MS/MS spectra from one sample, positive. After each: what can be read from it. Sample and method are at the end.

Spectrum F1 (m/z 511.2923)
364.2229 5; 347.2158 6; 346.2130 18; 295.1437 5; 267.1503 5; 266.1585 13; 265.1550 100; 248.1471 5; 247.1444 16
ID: C28H39N4O5+; most likely C28H38N4O5 as [M+H]+. No structure assigned. (p = 0.95). Eluted at 4.0 min.
Possible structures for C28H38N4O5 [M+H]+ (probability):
  Bilaid A, CC(C)C(NC(=O)C(N)Cc1ccccc1)C(=O)NC(C(=O)NC(Cc1ccccc1)C(=O)O)C(C)C, p=0.44
  CC(C)C(N)C(=O)NC(Cc1ccccc1)C(=O)NC(C(=O)NC(Cc1ccccc1)C(=O)O)C(C)C (in silico), p=0.03
  none of these, p=0.53

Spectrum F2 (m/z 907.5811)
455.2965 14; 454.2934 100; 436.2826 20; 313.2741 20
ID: Ion formula C42H89N2O14P2+; adduct and structure open. (p = 1.00). Eluted at 6.6 min.

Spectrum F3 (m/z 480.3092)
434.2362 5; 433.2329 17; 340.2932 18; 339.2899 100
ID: Ion formula C23H47NO7P+; adduct and structure open. Likely class: Glycerophospholipids. (p = 1.00). Eluted at 6.7 min.

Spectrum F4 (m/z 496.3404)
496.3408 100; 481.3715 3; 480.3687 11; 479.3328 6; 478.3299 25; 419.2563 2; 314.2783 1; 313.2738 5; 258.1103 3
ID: Ion formula C24H51NO7P+; adduct and structure open. (p = 0.96). Eluted at 6.8 min.

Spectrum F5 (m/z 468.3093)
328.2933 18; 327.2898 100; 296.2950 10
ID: Ion formula C22H47NO7P+; adduct and structure open. (p = 1.00). Eluted at 7.1 min.

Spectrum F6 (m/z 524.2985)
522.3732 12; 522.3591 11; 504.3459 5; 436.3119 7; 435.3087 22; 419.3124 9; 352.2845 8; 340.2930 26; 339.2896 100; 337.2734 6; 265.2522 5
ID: Ion formula C24H47NO9P+; adduct and structure open. (p = 0.99). Eluted at 7.7 min.

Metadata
Organism: Fungus (unidentified, possibly Aspergillus)
Setting: brine lake
MassIVE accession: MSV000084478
